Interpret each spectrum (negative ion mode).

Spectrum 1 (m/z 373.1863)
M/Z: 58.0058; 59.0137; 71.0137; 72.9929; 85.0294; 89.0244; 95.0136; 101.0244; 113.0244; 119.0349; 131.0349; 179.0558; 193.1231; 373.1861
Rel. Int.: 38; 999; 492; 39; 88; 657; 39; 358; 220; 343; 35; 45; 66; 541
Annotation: [M-H]- of 2-[2-[(Z)-pent-2-enyl]-3-[3,4,5-trihydroxy-6-(hydroxymethyl)oxan-2-yl]oxycyclopentyl]acetic acid (C18H30O8); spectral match. CCC=CCC1C(CC(=O)O)CCC1OC1OC(CO)C(O)C(O)C1O Regioisomers cannot be ruled out by MS2. Class: Lipids and lipid-like molecules / Fatty Acyls. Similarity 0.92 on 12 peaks. Collision energy 27.5.
Fragment ions: 59.0137: C2H3O2-; 71.0137: C3H3O2-; 72.9929: C2HO3-; 85.0294: C4H5O2-; 89.0244: C3H5O3-; 95.0136: C5H3O2-; 101.0244: C4H5O3-; 113.0244: C5H5O3-; 119.0349: C4H7O4-; 131.0349: C5H7O4-; 193.1231: C12H17O2- (loss of C6H12O6); 373.1861: C18H29O8- (precursor)

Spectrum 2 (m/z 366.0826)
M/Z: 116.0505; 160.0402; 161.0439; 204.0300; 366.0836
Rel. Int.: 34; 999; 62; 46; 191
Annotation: Likely formula C16H17NO9 ([M-H]-, ion C16H16NO9-). Confidence 1.00. Collision energy 27.5.
Fragment ions: 160.0402: C9H6NO2-; 204.0300: C10H6NO4- (loss of C6H10O5); 366.0836: C16H16NO9- (precursor)
Candidates for C16H17NO9 [M-H]-, with the chance of each: Xanthurenate-8-O-glucoside, O=C(O)c1cc(O)c2cccc(OC3OC(CO)C(O)C(O)C3O)c2n1, p=0.35; Zeanoside B, O=C(O)c1cc(=O)[nH]c2c(OC3OC(CO)C(O)C(O)C3O)cccc12, p=0.16; O=C(O)c1cc(OC2OC(CO)C(O)C(O)C2O)nc2c(O)cccc12 (in silico), p=0.03; something else, p=0.46

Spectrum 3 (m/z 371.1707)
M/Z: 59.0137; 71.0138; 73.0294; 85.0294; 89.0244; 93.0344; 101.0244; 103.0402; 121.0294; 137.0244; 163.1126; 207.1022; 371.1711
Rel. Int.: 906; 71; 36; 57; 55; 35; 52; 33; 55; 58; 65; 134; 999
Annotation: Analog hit: 12:4+3O fatty acyl hexoside | O=C(O)CC1CCC(=O)C1CC=CCCOC1OC(CO)C(O)C(O)C1O | [M-H]- | delta -15.9949 | -O. Ion C18H27O8-, neutral C18H28O8. Most simply one oxygen fewer (a deoxy form), position undetermined. The formula is firmer than the structure. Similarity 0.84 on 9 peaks. Collision energy 27.5.
Fragment ions: 59.0137: C2H3O2-; 71.0138: C3H3O2-; 73.0294: C3H5O2-; 85.0294: C4H5O2-; 89.0244: C3H5O3-; 101.0244: C4H5O3-; 103.0402: C4H7O3-; 163.1126: C11H15O-; 207.1022: C12H15O3- (loss of C6H12O5); 371.1711: C18H27O8- (precursor)

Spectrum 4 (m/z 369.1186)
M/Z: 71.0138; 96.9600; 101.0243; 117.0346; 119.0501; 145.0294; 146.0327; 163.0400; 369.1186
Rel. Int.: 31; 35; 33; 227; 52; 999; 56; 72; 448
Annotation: Likely formula C17H22O9 ([M-H]-, ion C17H21O9-). Class: Cinnamic acids and derivatives. Confidence 0.98. Collision energy 27.5.
Fragment ions: 117.0346: C8H5O-; 119.0501: C8H7O-; 145.0294: C9H5O2-; 163.0400: C9H7O3-; 369.1186: C17H21O9- (precursor)

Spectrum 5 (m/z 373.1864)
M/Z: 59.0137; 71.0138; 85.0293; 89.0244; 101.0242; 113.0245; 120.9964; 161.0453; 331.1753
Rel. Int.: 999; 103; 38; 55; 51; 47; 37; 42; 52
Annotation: Likely formula C18H30O8 ([M-H]-, ion C18H29O8-). Confidence 0.95. Collision energy 27.5.
Fragment ions: 59.0137: C2H3O2-; 71.0138: C3H3O2-; 89.0244: C3H5O3-; 101.0242: C4H5O3-; 113.0245: C5H5O3-; 161.0453: C6H9O5-

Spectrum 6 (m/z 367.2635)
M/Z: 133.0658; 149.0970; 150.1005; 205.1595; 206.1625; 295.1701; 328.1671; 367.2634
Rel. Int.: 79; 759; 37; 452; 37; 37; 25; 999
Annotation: Likely formula C25H36O2 ([M-H]-, ion C25H35O2-). Class: Benzene and substituted derivatives. Confidence 1.00. Collision energy 27.5.
Fragment ions: 133.0658: C9H9O-; 149.0970: C10H13O-; 205.1595: C14H21O- (loss of C11H14O); 295.1701: C20H23O2- (loss of C5H12); 367.2634: C25H35O2- (precursor)
Candidates for C25H36O2 [M-H]-, with the chance of each: CC(C)(C)CC(C)(C)c1ccc(O)c(Cc2cc(C(C)(C)C)ccc2O)c1 (in silico), p=0.18; CC(C)(C)c1cc(Cc2cccc(C(C)(C)C)c2O)c(O)c(C(C)(C)C)c1, p=0.04; CC(C)(C)c1ccc(O)c(Cc2cc(C(C)(C)C)cc(C(C)(C)C)c2O)c1 (in silico), p=0.03; something else, p=0.75

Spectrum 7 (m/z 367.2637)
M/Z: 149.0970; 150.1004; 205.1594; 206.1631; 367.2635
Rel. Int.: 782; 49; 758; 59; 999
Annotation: Likely formula C25H36O2 ([M-H]-, ion C25H35O2-). Class: Benzene and substituted derivatives. Confidence 1.00. Collision energy 27.5.
Fragment ions: 149.0970: C10H13O-; 205.1594: C14H21O- (loss of C11H14O); 367.2635: C25H35O2- (precursor)
Candidates for C25H36O2 [M-H]-, with the chance of each: CC(C)(C)CC(C)(C)c1ccc(O)c(Cc2cc(C(C)(C)C)ccc2O)c1 (in silico), p=0.18; CC(C)(C)c1cc(Cc2cccc(C(C)(C)C)c2O)c(O)c(C(C)(C)C)c1, p=0.04; CC(C)(C)c1ccc(O)c(Cc2cc(C(C)(C)C)cc(C(C)(C)C)c2O)c1 (in silico), p=0.03; something else, p=0.75

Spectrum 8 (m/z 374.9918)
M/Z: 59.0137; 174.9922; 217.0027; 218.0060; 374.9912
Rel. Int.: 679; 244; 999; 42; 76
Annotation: Unknown. Collision energy 27.5.

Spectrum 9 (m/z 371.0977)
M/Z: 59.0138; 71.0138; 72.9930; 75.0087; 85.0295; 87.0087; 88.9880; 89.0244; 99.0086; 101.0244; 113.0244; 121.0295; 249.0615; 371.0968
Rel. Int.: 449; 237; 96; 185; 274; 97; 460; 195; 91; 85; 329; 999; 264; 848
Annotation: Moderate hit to 6-(3-benzoyloxy-2-hydroxypropoxy)-3,4,5-trihydroxyoxane-2-carboxylic acid, O=C(OCC(O)COC1OC(C(=O)O)C(O)C(O)C1O)c1ccccc1; C16H20O10 as [M-H]-. The formula is firmer than the structure. Belongs to Organooxygen compounds. Collision energy 27.5.
Fragment ions: 59.0138: C2H3O2-; 71.0138: C3H3O2-; 72.9930: C2HO3-; 75.0087: C2H3O3-; 85.0295: C4H5O2-; 87.0087: C3H3O3-; 89.0244: C3H5O3-; 99.0086: C4H3O3-; 113.0244: C5H5O3-; 121.0295: C7H5O2-; 249.0615: C9H13O8- (loss of C7H6O2); 371.0968: C16H19O10- (precursor)

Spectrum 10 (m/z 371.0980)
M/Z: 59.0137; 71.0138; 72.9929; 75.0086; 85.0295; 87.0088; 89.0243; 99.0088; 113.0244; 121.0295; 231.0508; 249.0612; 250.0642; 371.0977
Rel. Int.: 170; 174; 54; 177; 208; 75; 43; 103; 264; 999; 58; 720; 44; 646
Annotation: [M-H]- of 6-(3-benzoyloxy-2-hydroxypropoxy)-3,4,5-trihydroxyoxane-2-carboxylic acid (C16H20O10); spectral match. O=C(OCC(O)COC1OC(C(=O)O)C(O)C(O)C1O)c1ccccc1 Regioisomers cannot be ruled out by MS2. Belongs to Organic oxygen compounds > Organooxygen compounds. Collision energy 27.5.
Fragment ions: 59.0137: C2H3O2-; 71.0138: C3H3O2-; 72.9929: C2HO3-; 75.0086: C2H3O3-; 85.0295: C4H5O2-; 87.0088: C3H3O3-; 89.0243: C3H5O3-; 99.0088: C4H3O3-; 113.0244: C5H5O3-; 121.0295: C7H5O2-; 231.0508: C9H11O7- (loss of C7H8O3); 249.0612: C9H13O8- (loss of C7H6O2); 371.0977: C16H19O10- (precursor)

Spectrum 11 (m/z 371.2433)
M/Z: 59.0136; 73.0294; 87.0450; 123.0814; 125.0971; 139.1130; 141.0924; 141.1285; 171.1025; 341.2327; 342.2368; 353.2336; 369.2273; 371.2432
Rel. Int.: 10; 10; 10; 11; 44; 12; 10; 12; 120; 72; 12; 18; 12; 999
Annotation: Likely formula C20H36O6 ([M-H]-, ion C20H35O6-). Confidence 0.98. Collision energy 27.5.
Fragment ions: 59.0136: C2H3O2-; 73.0294: C3H5O2-; 87.0450: C4H7O2-; 123.0814: C8H11O-; 125.0971: C8H13O-; 139.1130: C9H15O-; 141.0924: C8H13O2-; 141.1285: C9H17O-; 171.1025: C9H15O3-; 341.2327: C19H33O5- (loss of CH2O); 353.2336: C20H33O5- (loss of H2O); 371.2432: C20H35O6- (precursor)

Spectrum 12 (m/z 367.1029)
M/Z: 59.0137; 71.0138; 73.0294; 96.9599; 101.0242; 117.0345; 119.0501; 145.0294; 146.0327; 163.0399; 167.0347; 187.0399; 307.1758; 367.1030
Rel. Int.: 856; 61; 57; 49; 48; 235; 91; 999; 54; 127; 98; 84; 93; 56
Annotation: Likely formula C17H20O9 ([M-H]-, ion C17H19O9-). Class: Cinnamic acids and derivatives. Confidence 0.97. Collision energy 27.5.
Fragment ions: 59.0137: C2H3O2-; 71.0138: C3H3O2-; 73.0294: C3H5O2-; 101.0242: C4H5O3-; 117.0345: C8H5O-; 119.0501: C8H7O-; 145.0294: C9H5O2-; 163.0399: C9H7O3-; 167.0347: C8H7O4-; 187.0399: C11H7O3- (loss of C6H12O6); 367.1030: C17H19O9- (precursor)

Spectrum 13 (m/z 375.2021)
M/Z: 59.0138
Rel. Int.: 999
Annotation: Ion formula C18H31O8-; adduct and structure open. Confidence 1.00. Collision energy 27.5.
Fragment ions: 59.0138: C2H3O2-

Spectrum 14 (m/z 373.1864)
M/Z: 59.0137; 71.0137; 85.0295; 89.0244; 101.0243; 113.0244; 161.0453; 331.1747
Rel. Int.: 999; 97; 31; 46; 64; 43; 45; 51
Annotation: Likely formula C18H30O8 ([M-H]-, ion C18H29O8-). Confidence 0.96. Collision energy 27.5.
Fragment ions: 59.0137: C2H3O2-; 71.0137: C3H3O2-; 89.0244: C3H5O3-; 101.0243: C4H5O3-; 113.0244: C5H5O3-; 161.0453: C6H9O5-

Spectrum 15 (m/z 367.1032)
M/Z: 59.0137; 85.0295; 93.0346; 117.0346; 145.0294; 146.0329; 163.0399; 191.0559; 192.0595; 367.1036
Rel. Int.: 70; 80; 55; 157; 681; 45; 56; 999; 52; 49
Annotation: [M-H]- of C17H20O9: 3-O-Feruloylquinic acid, COc1cc(C=CC(=O)OC2CC(O)(C(=O)O)CC(O)C2O)ccc1O, or an isomer much like it. Class: Organooxygen compounds. Confidence 0.93. Collision energy 27.5.
Fragment ions: 59.0137: C2H3O2-; 85.0295: C4H5O2-; 93.0346: C6H5O-; 117.0346: C8H5O-; 145.0294: C9H5O2-; 163.0399: C9H7O3-; 191.0559: C7H11O6- (loss of C10H8O3); 367.1036: C17H19O9- (precursor)
Candidates for C17H20O9 [M-H]-, with the chance of each: 3-O-Feruloylquinic acid, COc1cc(C=CC(=O)OC2CC(O)(C(=O)O)CC(O)C2O)ccc1O, p=0.41; 4-Feruloylquinic acid, COc1cc(C=CC(=O)OC2C(O)CC(O)(C(=O)O)CC2O)ccc1O, p=0.08; COc1cc(C=CC(=O)OC2(C(=O)O)CC(O)C(O)C(O)C2)ccc1O, p=0.08; COc1ccc(C=CC(=O)OC2CC(O)(C(=O)O)CC(O)C2O)cc1O, p=0.04; something else, p=0.39

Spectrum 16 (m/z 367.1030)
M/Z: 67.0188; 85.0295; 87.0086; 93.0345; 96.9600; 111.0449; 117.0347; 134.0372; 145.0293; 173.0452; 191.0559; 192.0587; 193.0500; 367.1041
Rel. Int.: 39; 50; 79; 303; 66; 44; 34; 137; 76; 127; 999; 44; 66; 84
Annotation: C17H20O9, seen as [M-H]-. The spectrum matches 3-O-Feruloylquinic acid, COc1cc(C=CC(=O)OC2CC(O)(C(=O)O)CC(O)C2O)ccc1O (MSI level 2). (Organooxygen compounds). Collision energy 27.5.
Fragment ions: 67.0188: C4H3O-; 85.0295: C4H5O2-; 87.0086: C3H3O3-; 93.0345: C6H5O-; 111.0449: C6H7O2-; 117.0347: C8H5O-; 134.0372: C8H6O2-•; 173.0452: C7H9O5- (piece *C1CC(O)(C(=O)O)CC(O)C1O); 191.0559: C7H11O6- quinate; 367.1041: C17H19O9- (precursor)

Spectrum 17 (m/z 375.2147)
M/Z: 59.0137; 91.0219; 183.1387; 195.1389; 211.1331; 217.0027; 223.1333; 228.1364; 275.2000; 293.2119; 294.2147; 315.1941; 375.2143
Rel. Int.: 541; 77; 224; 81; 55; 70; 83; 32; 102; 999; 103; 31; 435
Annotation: Unknown. Collision energy 27.5.

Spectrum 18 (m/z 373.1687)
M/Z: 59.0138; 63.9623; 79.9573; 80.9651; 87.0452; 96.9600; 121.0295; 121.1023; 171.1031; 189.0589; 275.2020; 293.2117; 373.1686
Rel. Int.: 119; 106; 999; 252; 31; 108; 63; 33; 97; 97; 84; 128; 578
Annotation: Likely formula C18H30O6S ([M-H]-, ion C18H29O6S-). Confidence 0.98. Collision energy 27.5.
Fragment ions: 59.0138: C2H3O2-; 80.9651: HO3S-; 96.9600: HO4S-; 121.0295: C7H5O2-; 171.1031: C9H15O3-; 189.0589: C8H13O3S- (loss of C10H16O3); 275.2020: C18H27O2- (loss of H2O4S); 293.2117: C18H29O3- (loss of SO3); 373.1686: C18H29O6S- (precursor)

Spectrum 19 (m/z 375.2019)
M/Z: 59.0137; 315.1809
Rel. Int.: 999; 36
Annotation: Ion formula C18H31O8-; adduct and structure open. Confidence 1.00. Collision energy 27.5.
Fragment ions: 59.0137: C2H3O2-

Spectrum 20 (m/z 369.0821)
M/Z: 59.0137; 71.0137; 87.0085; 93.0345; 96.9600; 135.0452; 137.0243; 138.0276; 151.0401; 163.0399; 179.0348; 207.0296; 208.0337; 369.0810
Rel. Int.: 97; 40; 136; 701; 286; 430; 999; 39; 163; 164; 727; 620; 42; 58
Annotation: Likely formula C16H18O10 ([M-H]-, ion C16H17O10-). Confidence 0.94. Collision energy 27.5.
Fragment ions: 59.0137: C2H3O2-; 71.0137: C3H3O2-; 87.0085: C3H3O3-; 93.0345: C6H5O-; 135.0452: C8H7O2-; 137.0243: C7H5O3-; 151.0401: C8H7O3-; 163.0399: C9H7O3-; 179.0348: C9H7O4- (loss of C7H10O6); 207.0296: C10H7O5- (loss of C6H10O5); 369.0810: C16H17O10- (precursor)

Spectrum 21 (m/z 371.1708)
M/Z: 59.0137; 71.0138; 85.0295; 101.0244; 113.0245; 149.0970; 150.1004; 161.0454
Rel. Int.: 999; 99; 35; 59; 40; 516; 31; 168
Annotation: Ion formula C18H27O8-; adduct and structure open. Confidence 0.99. Collision energy 27.5.
Fragment ions: 59.0137: C2H3O2-; 71.0138: C3H3O2-; 101.0244: C4H5O3-; 113.0245: C5H5O3-; 149.0970: C10H13O-; 161.0454: C6H9O5-

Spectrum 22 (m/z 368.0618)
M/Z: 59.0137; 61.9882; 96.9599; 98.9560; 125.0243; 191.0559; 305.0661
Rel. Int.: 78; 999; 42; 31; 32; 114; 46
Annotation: Level 4: C15H14NO10-. Collision energy 27.5.
Fragment ions: 59.0137: C2H3O2-

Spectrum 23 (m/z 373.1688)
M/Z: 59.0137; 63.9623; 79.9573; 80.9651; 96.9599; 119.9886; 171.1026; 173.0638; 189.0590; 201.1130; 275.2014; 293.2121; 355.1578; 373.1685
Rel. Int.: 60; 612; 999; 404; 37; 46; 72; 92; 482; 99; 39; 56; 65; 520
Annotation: Likely formula C18H30O6S ([M-H]-, ion C18H29O6S-). Confidence 0.98. Collision energy 27.5.
Fragment ions: 59.0137: C2H3O2-; 80.9651: HO3S-; 171.1026: C9H15O3-; 173.0638: C8H13O2S-; 189.0590: C8H13O3S- (loss of C10H16O3); 201.1130: C10H17O4- (loss of C8H12O2S); 293.2121: C18H29O3- (loss of SO3); 355.1578: C18H27O5S- (loss of H2O); 373.1685: C18H29O6S- (precursor)

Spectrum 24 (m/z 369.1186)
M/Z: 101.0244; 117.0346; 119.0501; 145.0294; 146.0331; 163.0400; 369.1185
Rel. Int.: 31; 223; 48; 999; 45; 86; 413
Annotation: Likely formula C17H22O9 ([M-H]-, ion C17H21O9-). Class: Cinnamic acids and derivatives. Confidence 0.98. Collision energy 27.5.
Fragment ions: 117.0346: C8H5O-; 119.0501: C8H7O-; 145.0294: C9H5O2-; 163.0400: C9H7O3-; 369.1185: C17H21O9- (precursor)

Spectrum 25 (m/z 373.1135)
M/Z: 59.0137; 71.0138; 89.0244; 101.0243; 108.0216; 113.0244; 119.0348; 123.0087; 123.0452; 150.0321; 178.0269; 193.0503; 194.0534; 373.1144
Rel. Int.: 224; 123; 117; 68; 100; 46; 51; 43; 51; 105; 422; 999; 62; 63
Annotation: Likely formula C16H22O10 ([M-H]-, ion C16H21O10-). Class: Organooxygen compounds. Confidence 1.00. Collision energy 27.5.
Fragment ions: 59.0137: C2H3O2-; 71.0138: C3H3O2-; 89.0244: C3H5O3-; 101.0243: C4H5O3-; 108.0216: C6H4O2-•; 113.0244: C5H5O3-; 119.0348: C4H7O4-; 123.0452: C7H7O2-; 150.0321: C8H6O3-•; 178.0269: C9H6O4-•; 193.0503: C10H9O4- (loss of C6H12O6); 373.1144: C16H21O10- (precursor)
Candidates for C16H22O10 [M-H]-, with the chance of each: COc1cc(C(=O)C(O)COC2OC(CO)C(O)C(O)C2O)ccc1O (in silico), p=0.15; COc1cc(C(=O)C(CO)OC2OC(CO)C(O)C(O)C2O)ccc1O (in silico), p=0.06; something else, p=0.79

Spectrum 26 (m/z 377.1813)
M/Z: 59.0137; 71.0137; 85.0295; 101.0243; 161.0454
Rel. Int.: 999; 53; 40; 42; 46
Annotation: Ion formula probably C17H29O9-. Confidence 0.81. Collision energy 27.5.
Fragment ions: 59.0137: C2H3O2-; 71.0137: C3H3O2-; 85.0295: C4H5O2-; 101.0243: C4H5O3-; 161.0454: C6H9O5-

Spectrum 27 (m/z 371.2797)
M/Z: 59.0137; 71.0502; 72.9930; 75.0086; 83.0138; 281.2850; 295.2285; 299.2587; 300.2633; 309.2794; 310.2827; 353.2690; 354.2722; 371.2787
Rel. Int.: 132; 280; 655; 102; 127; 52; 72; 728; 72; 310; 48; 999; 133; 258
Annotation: Likely formula C21H40O5 ([M-H]-, ion C21H39O5-). Confidence 0.97. Collision energy 27.5.
Fragment ions: 59.0137: C2H3O2-; 71.0502: C4H7O-; 72.9930: C2HO3-; 75.0086: C2H3O3-; 83.0138: C4H3O2-; 281.2850: C19H37O- (loss of C2H2O4); 295.2285: C18H31O3- (loss of C3H8O2); 299.2587: C18H35O3- (loss of C3H4O2); 309.2794: C20H37O2- (loss of CH2O3); 353.2690: C21H37O4- (loss of H2O); 371.2787: C21H39O5- (precursor)

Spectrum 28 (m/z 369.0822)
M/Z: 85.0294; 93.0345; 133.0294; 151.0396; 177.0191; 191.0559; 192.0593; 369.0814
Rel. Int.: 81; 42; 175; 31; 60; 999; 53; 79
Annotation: Likely formula C16H18O10 ([M-H]-, ion C16H17O10-). Class: Organooxygen compounds. Confidence 0.94. Collision energy 27.5.
Fragment ions: 85.0294: C4H5O2-; 93.0345: C6H5O-; 133.0294: C8H5O2-; 177.0191: C9H5O4- (loss of C7H12O6); 191.0559: C7H11O6- (loss of C9H6O4); 369.0814: C16H17O10- (precursor)

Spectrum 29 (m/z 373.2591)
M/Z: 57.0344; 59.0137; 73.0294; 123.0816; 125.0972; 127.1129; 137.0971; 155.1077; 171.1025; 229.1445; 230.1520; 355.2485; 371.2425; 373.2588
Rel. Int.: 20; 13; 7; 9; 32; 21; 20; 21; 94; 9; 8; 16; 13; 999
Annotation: Likely formula C20H38O6 ([M-H]-, ion C20H37O6-). Confidence 0.99. Collision energy 27.5.
Fragment ions: 57.0344: C3H5O-; 59.0137: C2H3O2-; 73.0294: C3H5O2-; 123.0816: C8H11O-; 125.0972: C8H13O-; 127.1129: C8H15O-; 137.0971: C9H13O-; 155.1077: C9H15O2-; 171.1025: C9H15O3-; 229.1445: C12H21O4- (loss of C8H16O2); 355.2485: C20H35O5- (loss of H2O); 373.2588: C20H37O6- (precursor)

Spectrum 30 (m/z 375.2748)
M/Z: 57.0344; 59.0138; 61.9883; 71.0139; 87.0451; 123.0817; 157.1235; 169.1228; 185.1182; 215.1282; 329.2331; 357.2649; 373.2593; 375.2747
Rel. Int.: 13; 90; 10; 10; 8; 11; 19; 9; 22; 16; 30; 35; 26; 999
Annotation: Ion formula C20H39O6-; adduct and structure open. Confidence 1.00. Collision energy 27.5.
Fragment ions: 57.0344: C3H5O-; 59.0138: C2H3O2-; 71.0139: C3H3O2-; 87.0451: C4H7O2-; 123.0817: C8H11O-; 157.1235: C9H17O2-; 169.1228: C10H17O2-; 185.1182: C10H17O3- (loss of C10H22O3); 329.2331: C18H33O5- (loss of C2H6O); 357.2649: C20H37O5- (loss of H2O); 375.2747: C20H39O6- (precursor)

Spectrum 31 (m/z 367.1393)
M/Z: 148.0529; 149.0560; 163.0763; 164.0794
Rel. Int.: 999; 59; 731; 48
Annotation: Likely formula C18H24O8 ([M-H]-, ion C18H23O8-). Confidence 0.97. Collision energy 27.5.
Fragment ions: 148.0529: C9H8O2-•; 163.0763: C10H11O2-

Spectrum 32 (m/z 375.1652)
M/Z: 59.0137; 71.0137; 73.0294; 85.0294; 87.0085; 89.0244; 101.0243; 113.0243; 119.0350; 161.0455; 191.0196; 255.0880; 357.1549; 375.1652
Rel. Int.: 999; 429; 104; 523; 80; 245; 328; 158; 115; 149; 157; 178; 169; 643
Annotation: Likely formula C17H28O9 ([M-H]-, ion C17H27O9-). Confidence 0.96. Collision energy 27.5.
Fragment ions: 59.0137: C2H3O2-; 71.0137: C3H3O2-; 73.0294: C3H5O2-; 85.0294: C4H5O2-; 87.0085: C3H3O3-; 89.0244: C3H5O3-; 101.0243: C4H5O3-; 113.0243: C5H5O3-; 119.0350: C4H7O4-; 161.0455: C6H9O5-; 191.0196: C6H7O7- (loss of C11H20O2); 255.0880: C12H15O6- (loss of C5H12O3); 357.1549: C17H25O8- (loss of H2O); 375.1652: C17H27O9- (precursor)

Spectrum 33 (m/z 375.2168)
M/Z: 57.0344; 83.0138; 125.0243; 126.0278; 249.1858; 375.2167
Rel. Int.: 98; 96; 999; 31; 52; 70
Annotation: Likely formula C22H32O5 ([M-H]-, ion C22H31O5-). Class: Benzopyrans. Confidence 0.98. Collision energy 27.5.
Fragment ions: 57.0344: C3H5O-; 83.0138: C4H3O2-; 125.0243: C6H5O3-; 249.1858: C16H25O2- (loss of C6H6O3); 375.2167: C22H31O5- (precursor)
Candidates for C22H32O5 [M-H]-, with the chance of each: CCCCC=CCCCCCCCC1(O)CC(=O)c2c(O)cc(O)cc2O1 (in silico), p=0.14; something else, p=0.86

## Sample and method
Study organism: Salix chienii
Acquired on: Q Exactive
Project: Reference metabolome of Salix chienii, several tissues, redundant spectra removed
